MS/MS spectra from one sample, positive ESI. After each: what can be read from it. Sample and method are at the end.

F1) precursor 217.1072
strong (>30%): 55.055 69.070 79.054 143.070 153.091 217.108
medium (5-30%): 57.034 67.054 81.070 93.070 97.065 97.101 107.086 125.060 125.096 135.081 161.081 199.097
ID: Ion formula probably C10H17O5+. Confidence 0.81. Retention time: 150 s.
Annotated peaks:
55.055 C4H7+
57.034 C3H5O+
67.054 C5H7+
69.070 C5H9+
79.054 C6H7+
81.070 C6H9+
93.070 C7H9+
97.065 C6H9O+
97.101 C7H13+
107.086 C8H11+
125.060 C7H9O2+ loss of C3H8O3
125.096 C8H13O+ loss of C2H4O4
135.081 C9H11O+ loss of CH6O4
143.070 C7H11O3+ loss of C3H6O2
153.091 C9H13O2+ loss of CH2O2 + H2O
161.081 C7H13O4+ loss of C3H4O
199.097 C10H15O4+ loss of H2O
217.108 C10H17O5+ (precursor)

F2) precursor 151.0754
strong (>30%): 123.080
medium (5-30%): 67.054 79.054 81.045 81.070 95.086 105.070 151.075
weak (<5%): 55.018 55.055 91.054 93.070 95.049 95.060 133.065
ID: Ion formula C9H11O2+; adduct and structure open. Confidence 1.00. Retention time: 151 s.
Annotated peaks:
67.054 C5H7+ loss of C4H4O2
79.054 C6H7+ loss of C3H4O2
81.070 C6H9+ loss of C3H2O2
95.086 C7H11+ loss of C2O2
105.070 C8H9+ loss of CH2O2
123.080 C8H11O+ loss of CO
151.075 C9H11O2+ (precursor)

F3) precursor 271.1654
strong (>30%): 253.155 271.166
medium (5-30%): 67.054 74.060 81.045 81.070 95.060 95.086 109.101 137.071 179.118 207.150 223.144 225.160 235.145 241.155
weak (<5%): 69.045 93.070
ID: Ion C13H23N2O4+, likely [M+H]+ of C13H22N2O4; structure open. Confidence 0.71. Retention time: 148 s.
Annotated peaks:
67.054 C5H7+
69.045 C3H5N2+
74.060 C3H8NO+
81.045 C4H5N2+
81.070 C6H9+
93.070 C7H9+
95.060 C5H7N2+
95.086 C7H11+
109.101 C8H13+
137.071 C7H9N2O+
179.118 C10H15N2O+ loss of C3H8O3
207.150 C12H19N2O+ loss of CH2O2 + H2O
223.144 C12H19N2O2+ loss of CH4O2
225.160 C12H21N2O2+ loss of CH2O2
235.145 C13H19N2O2+ loss of 2 H2O
241.155 C12H21N2O3+ loss of CH2O
253.155 C13H21N2O3+ loss of H2O
271.166 C13H23N2O4+ (precursor)

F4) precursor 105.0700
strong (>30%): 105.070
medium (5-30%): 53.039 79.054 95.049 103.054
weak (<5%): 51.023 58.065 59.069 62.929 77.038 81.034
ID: Ion formula C8H9+; adduct and structure open. Confidence 1.00. Possibly an in-source product of F2. Retention time: 151 s.
Annotated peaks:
53.039 C4H5+ loss of C4H4
77.038 C6H5+ loss of C2H4
79.054 C6H7+ loss of C2H2
105.070 C8H9+ (precursor)

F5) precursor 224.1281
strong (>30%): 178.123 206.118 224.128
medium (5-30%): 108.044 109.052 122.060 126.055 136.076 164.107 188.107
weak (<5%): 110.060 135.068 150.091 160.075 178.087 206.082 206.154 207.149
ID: Ion formula C12H18NO3+; adduct and structure open. Confidence 1.00. Retention time: 151 s.
Annotated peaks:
108.044 C6H6NO+
109.052 C6H7NO+•
110.060 C6H8NO+
122.060 C7H8NO+
126.055 C6H8NO2+ loss of C6H10O
136.076 C8H10NO+ loss of C4H8O2
164.107 C10H14NO+ loss of C2H4O2
178.123 C11H16NO+ loss of CH2O2
188.107 C12H14NO+ loss of 2 H2O
206.118 C12H16NO2+ loss of H2O
224.128 C12H18NO3+ (precursor)

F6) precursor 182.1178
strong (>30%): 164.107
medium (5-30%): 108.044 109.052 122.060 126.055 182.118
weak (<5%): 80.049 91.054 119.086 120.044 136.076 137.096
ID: Ion C10H16NO2+, likely [M+H]+ of C10H15NO2; structure open. Confidence 0.83. Retention time: 149 s.
Annotated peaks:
108.044 C6H6NO+ loss of C4H10O
109.052 C6H7NO+•
122.060 C7H8NO+ loss of C3H8O
126.055 C6H8NO2+ loss of C4H8
164.107 C10H14NO+ loss of H2O
182.118 C10H16NO2+ (precursor)

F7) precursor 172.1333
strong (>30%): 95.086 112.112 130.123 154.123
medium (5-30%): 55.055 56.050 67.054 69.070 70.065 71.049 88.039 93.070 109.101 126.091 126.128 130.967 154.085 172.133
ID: Ion formula C9H18NO2+; adduct and structure open. Possibly formed in the source. Confidence 0.99. Retention time: 149 s.
Annotated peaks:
55.055 C4H7+
56.050 C3H6N+
67.054 C5H7+
69.070 C5H9+
70.065 C4H8N+
71.049 C4H7O+
88.039 C3H6NO2+ loss of C6H12
93.070 C7H9+ loss of C2H9NO2
95.086 C7H11+ loss of C2H7NO2
109.101 C8H13+ loss of CH5NO2
112.112 C7H14N+ loss of C2H4O2
126.091 C7H12NO+ loss of C2H6O
126.128 C8H16N+ loss of CH2O2
130.123 C7H16NO+ loss of C2H2O
154.123 C9H16NO+ loss of H2O
172.133 C9H18NO2+ (precursor)

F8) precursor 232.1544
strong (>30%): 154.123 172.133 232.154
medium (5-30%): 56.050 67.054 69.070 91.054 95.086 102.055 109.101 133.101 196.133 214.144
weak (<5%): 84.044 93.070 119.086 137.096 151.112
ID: Ion formula C11H22NO4+; adduct and structure open. Confidence 1.00. Retention time: 148 s.
Annotated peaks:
56.050 C3H6N+
67.054 C5H7+
69.070 C5H9+
91.054 C7H7+
95.086 C7H11+
102.055 C4H8NO2+
109.101 C8H13+
119.086 C9H11+
133.101 C10H13+ loss of CH9NO4
137.096 C9H13O+ loss of C2H9NO3
151.112 C10H15O+ loss of CH7NO3
154.123 C9H16NO+ loss of C2H6O3
172.133 C9H18NO2+ loss of C2H4O2
196.133 C11H18NO2+ loss of 2 H2O
214.144 C11H20NO3+ loss of H2O
232.154 C11H22NO4+ (precursor)

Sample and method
Instrument: Q Exactive
Study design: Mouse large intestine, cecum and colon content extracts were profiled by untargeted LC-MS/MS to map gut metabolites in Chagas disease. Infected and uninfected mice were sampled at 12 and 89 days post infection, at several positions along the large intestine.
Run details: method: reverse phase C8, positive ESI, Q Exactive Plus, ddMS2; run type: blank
Study: Mice GIMap Large-Intestine Positive
Accession: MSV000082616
